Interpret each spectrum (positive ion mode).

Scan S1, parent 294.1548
above 30% of base peak:
230.1388 [C11H20NO4+] / 276.1436 [C12H22NO6+]
10-30%:
132.0990 / 161.0694 / 258.1343 [C12H20NO5+] / 277.1487 / 294.1541 [C12H24NO7+ precursor]
below 10%:
86.0943 / 88.0377 / 168.0712 / 203.0603 / 212.1283 [C11H18NO3+] / 232.9062 / 233.1041 / 240.1258 / 247.0376 / 258.0656 / 276.1095
Ion C12H24NO7+, likely [M+H]+ of C12H23NO7; structure open. Confidence 0.91. Retention 31 s.

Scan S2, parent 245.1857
above 30% of base peak:
86.0958 [C5H12N+] / 245.1842 [C12H25N2O3+ precursor]
10-30%:
87.1003 / 132.1004
below 10%:
84.0780 / 102.0864 / 110.0650 / 125.0561 / 132.0460 / 139.0737 / 148.0748 / 159.0345 / 169.0224 / 177.0866 / 178.1451 / 186.0674 / 203.0812 / 222.0685
Ion C12H25N2O3+, likely [M+H]+ of C12H24N2O3; structure open. Likely class: Carboxylic acids and derivatives. Confidence 0.93. Retention 146 s.
Ranked candidates for C12H24N2O3 [M+H]+: Leucylleucine, CC(C)CC(N)C(=O)NC(CC(C)C)C(=O)O, p=0.26; H-Leu-Ile-OH, CCC(C)C(NC(=O)C(N)CC(C)C)C(=O)O, p=0.10; 2-[[(2S)-2-amino-4-methylpentanoyl]amino]hexanoic acid, CCCCC(NC(=O)C(N)CC(C)C)C(=O)O, p=0.07; H-Ile-Leu-OH, CCC(C)C(N)C(=O)NC(CC(C)C)C(=O)O, p=0.04; none of these, p=0.53

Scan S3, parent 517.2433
above 30% of base peak:
185.0965 [C13H13O+] / 245.1183 / 379.1917 [C24H27O4+] / 421.1986 [C26H29O5+] / 439.2101 [C26H31O6+] / 457.2246 / 517.2441 [C28H37O9+ precursor]
10-30%:
171.0808 [C12H11O+] / 173.0954 [C12H13O+] / 197.0988 / 199.1105 [C14H15O+] / 249.1117 [C14H17O4+] / 343.1522 [C20H23O5+] / 351.1984 / 397.2029 / 415.2108 [C24H31O6+] / 422.2059 [C26H30O5+•] / 440.2131
Ion C28H37O9+, likely [M+H]+ of C28H36O9; structure open. Confidence 0.93. Retention 260 s.

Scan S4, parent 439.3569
above 30% of base peak:
245.1885 [C17H25O+] / 421.3471 [C30H45O+] / 439.3564 [C30H47O2+ precursor]
10-30%:
95.0848 [C7H11+] / 119.0843 [C9H11+] / 135.1149 / 139.1110 [C9H15O+] / 147.1145 / 149.1322 [C11H17+] / 161.1318 [C12H17+] / 175.1489 [C13H19+] / 219.1733 [C15H23O+] / 227.1810 / 231.1719 / 233.1933 / 246.1903 / 273.2216 [C19H29O+] / 409.3481 [C29H45O+]
Composition C30H47O2+; not identified further. Confidence 1.00. Retention 405 s.

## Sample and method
Organism: Homo sapiens
Mass spectrometer: maXis impact HD
Extract: 90% ethanol-water
Method: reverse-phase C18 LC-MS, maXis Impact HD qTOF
Material: stool (fecal swab)
Study: American Gut Phase 1 - Metabolomics
MassIVE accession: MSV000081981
